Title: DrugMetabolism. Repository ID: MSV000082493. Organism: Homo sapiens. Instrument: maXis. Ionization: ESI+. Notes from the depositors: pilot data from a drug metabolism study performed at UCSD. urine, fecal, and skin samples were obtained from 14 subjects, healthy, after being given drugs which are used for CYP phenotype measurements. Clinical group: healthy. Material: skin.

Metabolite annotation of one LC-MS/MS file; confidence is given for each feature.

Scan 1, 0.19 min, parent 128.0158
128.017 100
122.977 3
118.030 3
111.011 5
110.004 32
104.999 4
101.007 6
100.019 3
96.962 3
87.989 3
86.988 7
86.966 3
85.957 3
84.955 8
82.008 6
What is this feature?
Likely formula C5H5NOS ([M+H]+, ion C5H6NOS+). Likely class: Pyridines and derivatives. Estimated probability 0.96.
Fragment ions: 86.988 C3H3OS+ (C2H3N lost); 101.007 C4H5OS+ (HCN lost); 110.004 C5H4NS+ (H2O lost); 128.017 C5H6NOS+ precursor
Candidates for C5H5NOS [M+H]+, with the chance of each: Pyrithione, On1ccccc1=S, p=0.30; 3-sulfanyl-1H-pyridin-2-one, O=c1[nH]cccc1S, p=0.05; 5-sulfanyl-1H-pyridin-2-one, O=c1ccc(S)c[nH]1, p=0.04; not listed, p=0.61

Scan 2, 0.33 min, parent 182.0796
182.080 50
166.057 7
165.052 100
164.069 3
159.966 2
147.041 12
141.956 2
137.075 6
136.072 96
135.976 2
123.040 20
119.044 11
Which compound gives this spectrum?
[M+H]+ of Tyrosine (C9H11NO3); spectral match. NC(Cc1ccc(O)cc1)C(=O)O. Belongs to Carboxylic acids and derivatives.
Fragment ions: 165.052 C9H9O3+ (NH3 lost); 182.080 C9H12NO3+ precursor

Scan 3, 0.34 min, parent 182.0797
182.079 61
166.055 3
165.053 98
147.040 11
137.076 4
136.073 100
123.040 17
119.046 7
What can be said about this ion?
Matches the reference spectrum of Tyrosine. Formula C9H11NO3, ion [M+H]+, structure c1(O)ccc(CC(N)C(=O)O)cc1. Compound class: Carboxylic acids and derivatives.
Fragment ions: 165.053 C9H9O3+ (NH3 lost); 182.079 C9H12NO3+ precursor

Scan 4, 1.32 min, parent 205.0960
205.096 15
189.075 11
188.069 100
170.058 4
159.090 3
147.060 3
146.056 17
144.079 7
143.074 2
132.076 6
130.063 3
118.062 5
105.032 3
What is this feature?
Level 2: Tryptophan | C11H12N2O2 | [M+H]+ | NC(Cc1c[nH]c2ccccc12)C(=O)O Alternative with the same formula: O=C(O)CNCc1c[nH]c2ccccc12. Belongs to Indoles and derivatives.
Fragment ions: 144.079 C10H10N+ (CH3NO2 lost); 159.090 C10H11N2+ (CH2O2 lost); 170.058 C11H8NO+ (H2O + NH3 lost); 188.069 C11H10NO2+ (NH3 lost); 205.096 C11H13N2O2+ precursor

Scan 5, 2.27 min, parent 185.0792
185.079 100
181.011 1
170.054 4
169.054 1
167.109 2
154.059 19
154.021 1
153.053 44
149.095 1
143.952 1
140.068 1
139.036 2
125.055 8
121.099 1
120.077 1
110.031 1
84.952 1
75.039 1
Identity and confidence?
[M+H]+, C9H12O4, COc1cc(O)cc(OC)c1OC, 3,4,5-Trimethoxyphenol [level 2]. Class: Phenols.
Fragment ions: 153.053 C8H9O3+ (CH4O lost); 185.079 C9H13O4+ precursor

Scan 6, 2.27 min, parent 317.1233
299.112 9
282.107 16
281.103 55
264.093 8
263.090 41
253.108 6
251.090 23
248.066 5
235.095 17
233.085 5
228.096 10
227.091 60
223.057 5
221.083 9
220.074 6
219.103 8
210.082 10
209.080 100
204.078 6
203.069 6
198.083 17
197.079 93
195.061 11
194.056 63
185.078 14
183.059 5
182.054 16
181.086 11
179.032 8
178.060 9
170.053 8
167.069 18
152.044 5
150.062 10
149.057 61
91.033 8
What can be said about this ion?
Ion formula C14H21O8+; adduct and structure open. Possibly formed in the source. Estimated probability 0.98.
Fragment ions: 167.069 C9H11O3+; 181.086 C10H13O3+; 197.079 C10H13O4+; 203.069 C12H11O3+; 209.080 C11H13O4+; 219.103 C13H15O3+ (CH6O5 lost); 223.057 C11H11O5+ (C3H10O3 lost); 227.091 C11H15O5+ (C3H6O3 lost); 235.095 C13H15O4+ (CH6O4 lost); 251.090 C13H15O5+ (CH6O3 lost); 253.108 C13H17O5+ (CH2O2 + H2O lost); 263.090 C14H15O5+ (3 H2O lost); 281.103 C14H17O6+ (2 H2O lost); 299.112 C14H19O7+ (H2O lost)

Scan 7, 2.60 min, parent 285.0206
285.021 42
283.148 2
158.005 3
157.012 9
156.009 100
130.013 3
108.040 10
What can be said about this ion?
Best structure, with high confidence: Sulfachloropyridazine, Nc1ccc(S(=O)(=O)Nc2ccc(Cl)nn2)cc1 (C10H9ClN4O2S, [M+H]+). Likely class: Benzene and substituted derivatives. Estimated probability 0.90.
Candidates for C10H9ClN4O2S [M+H]+, with the chance of each: Sulfachloropyridazine, Nc1ccc(S(=O)(=O)Nc2ccc(Cl)nn2)cc1, p=0.90; Sulfaclozine, Nc1ccc(S(=O)(=O)Nc2cncc(Cl)n2)cc1, p=0.04; not listed, p=0.06

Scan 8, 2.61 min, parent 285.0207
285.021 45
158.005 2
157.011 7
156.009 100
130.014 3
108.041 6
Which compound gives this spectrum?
Best structure, with high confidence: Sulfachloropyridazine, Nc1ccc(S(=O)(=O)Nc2ccc(Cl)nn2)cc1 (C10H9ClN4O2S, [M+H]+). Likely class: Benzene and substituted derivatives. Estimated probability 0.90.
Candidates for C10H9ClN4O2S [M+H]+, with the chance of each: Sulfachloropyridazine, Nc1ccc(S(=O)(=O)Nc2ccc(Cl)nn2)cc1, p=0.90; Sulfaclozine, Nc1ccc(S(=O)(=O)Nc2cncc(Cl)n2)cc1, p=0.04; not listed, p=0.06

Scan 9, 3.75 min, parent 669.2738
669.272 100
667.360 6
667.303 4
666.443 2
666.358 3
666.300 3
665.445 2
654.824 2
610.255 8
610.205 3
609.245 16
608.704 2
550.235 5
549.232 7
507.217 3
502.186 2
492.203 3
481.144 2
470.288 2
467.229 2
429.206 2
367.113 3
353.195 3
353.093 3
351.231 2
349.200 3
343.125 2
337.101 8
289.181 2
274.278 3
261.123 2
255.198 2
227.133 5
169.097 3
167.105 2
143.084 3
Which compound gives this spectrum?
Ion C36H40F3N2O7+; neutral C36H39F3N2O7, RDBE 17; structure open.
Fragment ions: 143.084 C11H11+; 610.205 C33H31F3NO7+ (C3H9N lost); 610.255 C34H38F2NO7+ (C2H2FN lost); 669.272 C36H40F3N2O7+ precursor

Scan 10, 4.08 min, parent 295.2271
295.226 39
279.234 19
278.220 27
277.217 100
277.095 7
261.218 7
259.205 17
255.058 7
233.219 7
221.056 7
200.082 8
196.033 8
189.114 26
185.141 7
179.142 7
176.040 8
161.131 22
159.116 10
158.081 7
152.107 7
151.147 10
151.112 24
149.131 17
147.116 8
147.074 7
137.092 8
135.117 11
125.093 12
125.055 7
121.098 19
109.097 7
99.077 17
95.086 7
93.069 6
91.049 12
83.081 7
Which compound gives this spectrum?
Ion formula C18H31O3+; adduct and structure open. Estimated probability 0.98.
Fragment ions: 93.069 C7H9+; 95.086 C7H11+; 135.117 C10H15+; 147.116 C11H15+; 149.131 C11H17+; 151.112 C10H15O+; 151.147 C11H19+; 159.116 C12H15+; 161.131 C12H17+; 179.142 C12H19O+; 259.205 C18H27O+ (2 H2O lost); 277.217 C18H29O2+ (H2O lost); 295.226 C18H31O3+ precursor

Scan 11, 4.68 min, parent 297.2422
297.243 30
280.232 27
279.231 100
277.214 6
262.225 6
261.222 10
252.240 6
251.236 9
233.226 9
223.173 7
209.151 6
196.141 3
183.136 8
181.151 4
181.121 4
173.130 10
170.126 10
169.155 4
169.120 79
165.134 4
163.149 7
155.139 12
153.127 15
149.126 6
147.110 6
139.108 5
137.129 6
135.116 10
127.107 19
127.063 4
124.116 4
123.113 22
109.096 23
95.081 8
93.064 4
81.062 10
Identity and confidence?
Ion formula C18H33O3+; adduct and structure open. Estimated probability 1.00.
Fragment ions: 135.116 C10H15+; 153.127 C10H17O+; 163.149 C12H19+; 169.120 C10H17O2+; 183.136 C11H19O2+; 209.151 C13H21O2+ (C5H12O lost); 233.226 C17H29+ (CH2O2 + H2O lost); 251.236 C17H31O+ (CH2O2 lost); 261.222 C18H29O+ (2 H2O lost); 279.231 C18H31O2+ (H2O lost); 297.243 C18H33O3+ precursor

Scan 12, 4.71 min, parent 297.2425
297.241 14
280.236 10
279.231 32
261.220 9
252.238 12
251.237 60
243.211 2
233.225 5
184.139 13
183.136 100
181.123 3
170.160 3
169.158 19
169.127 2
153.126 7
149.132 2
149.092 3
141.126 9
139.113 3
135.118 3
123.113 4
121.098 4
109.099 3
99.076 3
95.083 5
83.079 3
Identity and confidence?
Ion formula C18H33O3+; adduct and structure open. Estimated probability 0.99.
Fragment ions: 141.126 C9H17O+; 153.126 C10H17O+; 169.158 C11H21O+; 183.136 C11H19O2+; 233.225 C17H29+ (CH2O2 + H2O lost); 251.237 C17H31O+ (CH2O2 lost); 261.220 C18H29O+ (2 H2O lost); 279.231 C18H31O2+ (H2O lost); 297.241 C18H33O3+ precursor

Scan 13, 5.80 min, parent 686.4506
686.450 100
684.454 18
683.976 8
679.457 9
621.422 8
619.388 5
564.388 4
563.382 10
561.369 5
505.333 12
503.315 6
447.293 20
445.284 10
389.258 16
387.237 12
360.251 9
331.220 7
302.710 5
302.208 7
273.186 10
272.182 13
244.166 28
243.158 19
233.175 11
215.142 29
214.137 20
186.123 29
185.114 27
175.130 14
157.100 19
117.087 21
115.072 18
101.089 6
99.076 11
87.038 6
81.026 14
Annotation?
Formula only (level 4): C36H54F3N9O, [M+H]+.

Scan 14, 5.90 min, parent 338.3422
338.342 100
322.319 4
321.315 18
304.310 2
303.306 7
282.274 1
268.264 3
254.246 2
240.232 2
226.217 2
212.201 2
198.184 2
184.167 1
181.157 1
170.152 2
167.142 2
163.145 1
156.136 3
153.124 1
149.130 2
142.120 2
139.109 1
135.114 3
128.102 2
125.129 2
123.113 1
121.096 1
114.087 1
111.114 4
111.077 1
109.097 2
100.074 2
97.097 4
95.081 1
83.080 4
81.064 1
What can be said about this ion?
Likely formula C22H43NO ([M+H]+, ion C22H44NO+). Likely class: Fatty Acyls. Estimated probability 0.97.
Fragment ions: 100.074 C5H10NO+; 149.130 C11H17+; 156.136 C9H18NO+; 167.142 C11H19O+; 170.152 C10H20NO+; 181.157 C12H21O+; 184.167 C11H22NO+; 198.184 C12H24NO+; 212.201 C13H26NO+; 226.217 C14H28NO+; 240.232 C15H30NO+ (C7H14 lost); 254.246 C16H32NO+ (C6H12 lost); 268.264 C17H34NO+ (C5H10 lost); 303.306 C22H39+ (H2O + NH3 lost); 321.315 C22H41O+ (NH3 lost); 338.342 C22H44NO+ precursor

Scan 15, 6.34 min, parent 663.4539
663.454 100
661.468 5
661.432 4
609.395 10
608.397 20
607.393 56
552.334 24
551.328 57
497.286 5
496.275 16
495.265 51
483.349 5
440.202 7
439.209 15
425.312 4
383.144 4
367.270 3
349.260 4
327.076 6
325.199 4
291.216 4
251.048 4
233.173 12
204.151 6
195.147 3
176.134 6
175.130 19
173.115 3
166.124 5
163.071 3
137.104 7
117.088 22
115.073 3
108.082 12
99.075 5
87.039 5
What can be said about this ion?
Tentative: Tris(2,4-di-tert-butylphenyl)phosphate (C42H63O4P, [M+H]+), CC(C)(C)c1ccc(OP(=O)(Oc2ccc(C(C)(C)C)cc2C(C)(C)C)Oc2ccc(C(C)(C)C)cc2C(C)(C)C)c(C(C)(C)C)c1, or a close isomer. Class: Organic acids and derivatives / Organic phosphoric acids and derivatives.
Fragment ions: 495.265 C30H40O4P+; 551.328 C34H48O4P+; 607.393 C38H56O4P+ (C4H8 lost); 663.454 C42H64O4P+ precursor

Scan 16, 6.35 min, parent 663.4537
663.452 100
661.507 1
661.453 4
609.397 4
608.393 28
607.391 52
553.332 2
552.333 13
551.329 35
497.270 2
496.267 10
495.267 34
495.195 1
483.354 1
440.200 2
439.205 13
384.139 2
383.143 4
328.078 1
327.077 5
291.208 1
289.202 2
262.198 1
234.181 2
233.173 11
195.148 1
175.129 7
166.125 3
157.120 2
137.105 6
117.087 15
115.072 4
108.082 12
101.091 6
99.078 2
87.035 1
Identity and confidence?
Level 3: C42H63O4P | [M+H]+ | Tris(2,4-di-tert-butylphenyl)phosphate or isomer | CC(C)(C)c1ccc(OP(=O)(Oc2ccc(C(C)(C)C)cc2C(C)(C)C)Oc2ccc(C(C)(C)C)cc2C(C)(C)C)c(C(C)(C)C)c1. Class: Organic acids and derivatives > Organic phosphoric acids and derivatives.
Fragment ions: 439.205 C26H32O4P+; 495.267 C30H40O4P+; 551.329 C34H48O4P+; 607.391 C38H56O4P+ (C4H8 lost); 663.452 C42H64O4P+ precursor

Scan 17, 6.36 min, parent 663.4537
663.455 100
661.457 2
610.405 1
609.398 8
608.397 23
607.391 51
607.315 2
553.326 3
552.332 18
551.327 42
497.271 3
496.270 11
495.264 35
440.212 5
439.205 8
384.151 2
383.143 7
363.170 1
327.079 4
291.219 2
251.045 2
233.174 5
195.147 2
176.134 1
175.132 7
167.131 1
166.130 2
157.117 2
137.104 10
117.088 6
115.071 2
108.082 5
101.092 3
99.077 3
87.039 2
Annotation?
Tris(2,4-di-tert-butylphenyl)phosphate, C42H63O4P, [M+H]+, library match (level 2). SMILES CC(C)(C)c1ccc(OP(=O)(Oc2ccc(C(C)(C)C)cc2C(C)(C)C)Oc2ccc(C(C)(C)C)cc2C(C)(C)C)c(C(C)(C)C)c1. Belongs to Organic acids and derivatives / Organic phosphoric acids and derivatives.
Fragment ions: 439.205 C26H32O4P+; 495.264 C30H40O4P+; 551.327 C34H48O4P+; 607.391 C38H56O4P+ (C4H8 lost); 663.455 C42H64O4P+ precursor
